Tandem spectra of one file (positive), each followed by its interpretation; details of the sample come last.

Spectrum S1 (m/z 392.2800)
(80.948 | 156), (82.945 | 72), (85.029 | 999) "C4H5O2+", (90.977 | 140), (93.070 | 72) "C7H9+"
(119.085 | 92) "C9H11+", (133.101 | 95) "C10H13+", (149.023 | 69) "C8H5O3+", (173.078 | 81), (183.065 | 74) "C9H11O4+"
(184.028 | 67), (202.039 | 65), (203.179 | 72) "C15H23+", (226.998 | 102), (228.998 | 102)
(232.928 | 109), (250.938 | 71), (272.997 | 65), (288.969 | 71), (306.979 | 70)
(333.206 | 85) "C20H29O4+", (392.280 | 106) "C23H38NO4+ precursor"
Call: The ion is C23H38NO4+. CE 30.

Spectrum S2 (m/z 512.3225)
(178.225 | 44), (283.243 | 61) "C21H31+", (301.253 | 999) "C21H33O+", (477.286 | 368) "C27H41O7+", (495.297 | 72) "C27H43O8+"
(512.320 | 189) "C27H46NO8+ precursor"
Call: Ion C27H46NO8+, likely [M+NH4]+ of C27H42O8; structure open. CE 10.
Candidates for C27H42O8 [M+NH4]+, with the chance of each: CC(=O)C1CCC2C3CCC4CC(OC5OC(C(=O)O)C(O)C(O)C5O)CCC4(C)C3CCC12C (in silico): 0.17; something else: 0.83

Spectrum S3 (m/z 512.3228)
(121.975 | 42), (178.228 | 111), (283.243 | 55) "C21H31+", (301.253 | 999) "C21H33O+", (477.286 | 274) "C27H41O7+"
(495.297 | 96) "C27H43O8+", (512.322 | 151) "C27H46NO8+ precursor"
Call: The ion is C27H46NO8+. Another ion of the same compound would help confirm this. CE 10.

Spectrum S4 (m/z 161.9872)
(56.965 | 81), (65.038 | 95) "C5H5+", (68.049 | 52) "C4H6N+", (70.065 | 104), (70.942 | 63)
(74.015 | 75), (77.038 | 102) "C6H5+", (78.997 | 61), (86.963 | 69), (89.038 | 55)
(91.054 | 100), (92.049 | 107) "C6H6N+", (95.049 | 354), (97.008 | 220), (100.007 | 133)
(105.033 | 71), (105.045 | 46), (108.984 | 333), (115.970 | 139), (116.049 | 57)
(121.019 | 59), (127.018 | 999) "C6H6ClN+•"
Call: Ion C6H6Cl2N+, likely [M+H]+ of C6H5Cl2N; structure open. CE 60.
Candidates for C6H5Cl2N [M+H]+, with the chance of each: 3,4-dichloroaniline, Nc1ccc(Cl)c(Cl)c1: 0.26; 3,5-Dichloroaniline, Nc1cc(Cl)cc(Cl)c1: 0.11; something else: 0.63

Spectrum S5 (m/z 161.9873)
(56.049 | 55) "C3H6N+", (91.054 | 86), (95.049 | 102), (97.007 | 43), (98.060 | 65)
(105.034 | 281), (106.065 | 50), (115.970 | 95), (116.049 | 68), (127.018 | 999) "C6H6ClN+•"
(138.034 | 81), (139.029 | 187), (144.044 | 48), (161.987 | 124) "C6H6Cl2N+ precursor"
Call: Ion C6H6Cl2N+, likely [M+H]+ of C6H5Cl2N; structure open. CE 40.
Candidates for C6H5Cl2N [M+H]+, with the chance of each: 3,4-dichloroaniline, Nc1ccc(Cl)c(Cl)c1: 0.27; 3,5-Dichloroaniline, Nc1cc(Cl)cc(Cl)c1: 0.11; something else: 0.62

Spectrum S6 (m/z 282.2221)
(89.060 | 9), (134.097 | 42) "C9H12N+", (210.128 | 7) "C15H16N+", (211.136 | 34) "C15H17N+•", (282.222 | 999) "C20H28N+ precursor"
Call: The ion is C20H28N+. CE 30.

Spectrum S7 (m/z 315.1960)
(187.112 | 999) "C13H15O+", (199.112 | 62) "C14H15O+", (206.911 | 51), (211.025 | 41), (216.045 | 60)
(223.904 | 91), (224.922 | 68), (227.143 | 67) "C16H19O+", (232.891 | 52), (233.889 | 58)
(241.915 | 51), (250.901 | 147), (251.899 | 194), (268.912 | 57), (268.984 | 54)
(269.190 | 138) "C19H25O+", (269.910 | 87), (315.195 | 612) "C20H27O3+ precursor"
Call: Ion C20H27O3+, likely [M+H]+ of C20H26O3; structure open. CE 25.
Candidates for C20H26O3 [M+H]+, with the chance of each: CC(C)c1ccc2c(c1)C(=O)CC1C(C)(C(=O)O)CCCC21C: 0.34; CC(C)c1ccc2c(c1)C(=O)CC1C(C)(OC=O)CCCC21C: 0.04; something else: 0.62

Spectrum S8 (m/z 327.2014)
(80.948 | 47), (87.044 | 52) "C4H7O2+", (89.060 | 999) "C4H9O2+ from *CCOCCO", (98.984 | 123), (133.086 | 83) "C6H13O3+ from *CCOCCOCCO"
(190.852 | 42), (215.179 | 41), (252.910 | 64), (280.905 | 55)
Call: Best structure, with high confidence: heptaethylene glycol, OCCOCCOCCOCCOCCOCCOCCO (C14H30O8, [M+H]+). CE 40.
Candidates for C14H30O8 [M+H]+, with the chance of each: heptaethylene glycol, OCCOCCOCCOCCOCCOCCOCCO: 0.95; something else: 0.05

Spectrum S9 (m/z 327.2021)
(89.060 | 999) "C4H9O2+ from *CCOCCO", (98.984 | 353), (133.086 | 103) "C6H13O3+ from *CCOCCOCCO"
Call: Best structure, with high confidence: heptaethylene glycol, OCCOCCOCCOCCOCCOCCOCCO (C14H30O8, [M+H]+). CE 40.
Candidates for C14H30O8 [M+H]+, with the chance of each: heptaethylene glycol, OCCOCCOCCOCCOCCOCCOCCO: 0.96; something else: 0.04

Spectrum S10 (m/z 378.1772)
(81.070 | 70) "C6H9+", (93.070 | 41) "C7H9+", (95.086 | 45) "C7H11+", (121.102 | 263) "C9H13+", (136.048 | 59)
(149.097 | 48) "C10H13O+", (167.107 | 999) "C10H15O2+", (170.061 | 101) "C11H8NO+", (185.117 | 48) "C10H17O3+", (246.113 | 56) "C14H16NO3+"
(375.332 | 41)
Call: Ion C16H28NO9+, likely [M+NH4]+ of C16H24O9; structure open. CE 25.

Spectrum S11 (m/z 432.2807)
(80.948 | 286), (82.945 | 65), (89.060 | 999) "C4H9O2+", (90.977 | 117), (106.901 | 56)
(117.100 | 58), (133.086 | 335) "C6H13O3+", (154.102 | 53), (207.054 | 66), (211.025 | 54)
(228.998 | 204), (229.036 | 119), (229.995 | 99), (242.752 | 44), (247.001 | 69)
(257.877 | 51), (298.157 | 55), (336.943 | 58), (346.415 | 58), (393.020 | 60)
(414.856 | 56)
Call: The ion is C18H42NO10+. Another ion of the same compound would help confirm this. CE 40.

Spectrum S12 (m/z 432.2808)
(71.968 | 65), (80.948 | 215), (81.070 | 49) "C6H9+", (87.044 | 61) "C4H7O2+", (89.060 | 999) "C4H9O2+"
(90.977 | 70), (104.108 | 65), (105.003 | 46), (133.086 | 317) "C6H13O3+", (188.231 | 48)
(226.999 | 56), (228.998 | 140), (229.036 | 112), (229.995 | 55), (247.001 | 62)
(285.918 | 51), (368.289 | 51)
Call: The ion is C18H42NO10+. Another ion of the same compound would help confirm this. CE 40.

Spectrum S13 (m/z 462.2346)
(85.029 | 284) "C4H5O2+", (97.029 | 13) "C5H5O2+", (97.102 | 16) "C7H13+", (125.096 | 17) "C8H13O+", (141.019 | 21) "C6H5O4+"
(227.128 | 251) "C12H19O4+", (243.050 | 25) "C10H11O7+", (261.061 | 64) "C10H13O8+", (286.142 | 99) "C14H22O6+•", (286.202 | 147) "C15H28NO4+"
(287.126 | 25), (320.135 | 15) "C13H22NO8+", (403.161 | 25) "C18H27O10+", (444.224 | 67) "C21H34NO9+", (462.234 | 999) "C21H36NO10+ precursor"
Call: The ion is C21H36NO10+. Class: Fatty Acyls. CE 25.

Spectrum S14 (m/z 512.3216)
(283.242 | 66) "C21H31+", (301.252 | 999) "C21H33O+", (302.255 | 114), (414.300 | 106) "C26H40NO3+", (477.285 | 234) "C27H41O7+"
(478.288 | 62), (495.296 | 68) "C27H43O8+", (512.325 | 145) "C27H46NO8+ precursor"
Call: Ion C27H46NO8+, likely [M+NH4]+ of C27H42O8; structure open. CE 10.
Candidates for C27H42O8 [M+NH4]+, with the chance of each: CC(=O)C1CCC2C3CCC4CC(OC5OC(C(=O)O)C(O)C(O)C5O)CCC4(C)C3CCC12C (in silico): 0.17; something else: 0.83

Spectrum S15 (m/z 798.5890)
(290.361 | 44), (373.275 | 297) "C24H37O3+", (391.256 | 47), (391.285 | 999) "C24H39O4+"
Call: The ion is C48H80NO8+. Another ion of the same compound would help confirm this. CE 20.

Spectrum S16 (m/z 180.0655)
(56.965 | 88), (97.991 | 50), (105.034 | 999) "C7H5O+", (106.037 | 49), (114.971 | 51)
(116.972 | 212), (139.988 | 203)
Call: The ion is C9H10NO3+. Class: Benzene and substituted derivatives. CE 20.

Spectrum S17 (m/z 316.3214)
(57.070 | 37) "C4H9+", (70.065 | 26), (71.086 | 25) "C5H11+", (84.960 | 31), (85.101 | 19) "C6H13+"
(88.076 | 139), (106.087 | 316), (173.013 | 17), (187.112 | 18), (188.115 | 32)
(195.909 | 25), (205.893 | 23), (213.919 | 19), (214.917 | 14), (223.904 | 69)
(233.888 | 13), (241.915 | 51), (251.899 | 44), (255.232 | 19), (269.910 | 30)
(298.310 | 20) "C19H40NO+", (316.321 | 999) "C19H42NO2+ precursor"
Call: The ion is C19H42NO2+. CE 30.

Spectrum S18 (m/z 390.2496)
(60.081 | 66) "C3H10N+", (85.029 | 38) "C4H5O2+", (144.102 | 22) "C7H14NO2+", (147.117 | 110) "C11H15+", (157.102 | 16) "C12H13+"
(165.128 | 61) "C11H17O+", (175.112 | 69) "C12H15O+", (193.123 | 214) "C12H17O2+", (211.133 | 106) "C12H19O3+", (214.123 | 24) "C14H16NO+"
(229.144 | 249) "C12H21O4+", (232.094 | 16), (267.160 | 69), (295.154 | 39) "C16H23O5+", (313.166 | 15) "C16H25O6+"
(372.239 | 59) "C19H34NO6+", (390.250 | 999) "C19H36NO7+ precursor"
Call: Ion C19H36NO7+, likely [M+H]+ of C19H35NO7; structure open. CE 25.

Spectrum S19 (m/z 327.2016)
(80.948 | 45), (87.044 | 46) "C4H7O2+", (89.060 | 999) "C4H9O2+ from *CCOCCO", (98.984 | 70), (130.086 | 49)
(133.086 | 132) "C6H13O3+ from *CCOCCOCCO", (252.911 | 41)
Call: Best structure, with high confidence: heptaethylene glycol, OCCOCCOCCOCCOCCOCCOCCO (C14H30O8, [M+H]+). CE 40.
Candidates for C14H30O8 [M+H]+, with the chance of each: heptaethylene glycol, OCCOCCOCCOCCOCCOCCOCCO: 0.97; something else: 0.03

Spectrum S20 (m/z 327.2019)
(80.948 | 78), (87.044 | 47) "C4H7O2+", (89.060 | 999) "C4H9O2+ from *CCOCCO", (98.984 | 101), (133.086 | 100) "C6H13O3+ from *CCOCCOCCO"
(252.910 | 40)
Call: Best structure, with high confidence: heptaethylene glycol, OCCOCCOCCOCCOCCOCCOCCO (C14H30O8, [M+H]+). CE 40.
Candidates for C14H30O8 [M+H]+, with the chance of each: heptaethylene glycol, OCCOCCOCCOCCOCCOCCOCCO: 0.97; something else: 0.03

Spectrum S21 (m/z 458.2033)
(102.966 | 41), (127.076 | 57) "C7H11O2+", (151.076 | 999) "C9H11O2+", (247.133 | 515) "C15H19O3+", (265.144 | 53) "C15H21O4+"
(394.992 | 40), (434.868 | 42)
Call: Ion C21H32NO10+, likely [M+NH4]+ of C21H28O10; structure open. CE 25.
Candidates for C21H28O10 [M+NH4]+, with the chance of each: gamma-CEHC glucuronide, Cc1c(OC2OC(C(=O)O)C(O)C(O)C2O)cc2c(c1C)OC(C)(CCC(=O)O)CC2: 0.21; something else: 0.79

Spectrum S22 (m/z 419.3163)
(57.070 | 237) "C4H9+", (71.086 | 435) "C5H11+", (80.948 | 208), (82.945 | 103), (85.101 | 241) "C6H13+"
(90.977 | 228), (98.914 | 75), (122.058 | 96), (149.023 | 999) "C8H5O3+", (175.225 | 65)
(210.828 | 65), (220.935 | 153), (228.998 | 412), (229.996 | 211), (230.993 | 261)
(247.002 | 80), (271.996 | 101), (282.905 | 82), (288.968 | 70), (344.928 | 46)
(373.724 | 54), (373.917 | 67)
Call: Ion C26H43O4+, likely [M+H]+ of C26H42O4; structure open. Class: Benzene and substituted derivatives. CE 30.
Candidates for C26H42O4 [M+H]+, with the chance of each: Maxacalcitol, C=C1C(=CC=C2CCCC3(C)C2CCC3C(C)OCCC(C)(C)O)CC(O)CC1O: 0.32; Diisononyl phthalate, CC(C)CCCCCCOC(=O)c1ccccc1C(=O)OCCCCCCC(C)C: 0.09; Octyl decyl phthalate, CCCCCCCCCCOC(=O)c1ccccc1C(=O)OCCCCCCCC: 0.07; Dinonyl phthalate, CCCCCCCCCOC(=O)c1ccccc1C(=O)OCCCCCCCCC: 0.04; something else: 0.48

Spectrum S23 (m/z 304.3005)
(91.055 | 18) "C7H7+", (212.238 | 39) "C14H30N+", (240.872 | 27), (258.884 | 21), (304.301 | 999) "C21H38N+ precursor"
Call: The ion is C21H38N+. CE 20.

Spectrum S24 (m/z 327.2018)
(80.948 | 93), (87.044 | 49) "C4H7O2+", (89.060 | 999) "C4H9O2+ from *CCOCCO", (98.984 | 69), (133.086 | 78) "C6H13O3+ from *CCOCCOCCO"
(252.910 | 74), (280.905 | 85)
Call: Best structure, with high confidence: heptaethylene glycol, OCCOCCOCCOCCOCCOCCOCCO (C14H30O8, [M+H]+). CE 40.
Candidates for C14H30O8 [M+H]+, with the chance of each: heptaethylene glycol, OCCOCCOCCOCCOCCOCCOCCO: 0.97; something else: 0.03

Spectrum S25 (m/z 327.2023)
(87.044 | 41) "C4H7O2+", (89.060 | 999) "C4H9O2+ from *CCOCCO", (98.985 | 54), (130.087 | 50), (133.086 | 93) "C6H13O3+ from *CCOCCOCCO"
Call: Best structure, with high confidence: heptaethylene glycol, OCCOCCOCCOCCOCCOCCOCCO (C14H30O8, [M+H]+). Class: Organooxygen compounds. CE 40.
Candidates for C14H30O8 [M+H]+, with the chance of each: heptaethylene glycol, OCCOCCOCCOCCOCCOCCOCCO: 0.96; something else: 0.04

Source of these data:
Source given for the study: Homo sapiens
Title: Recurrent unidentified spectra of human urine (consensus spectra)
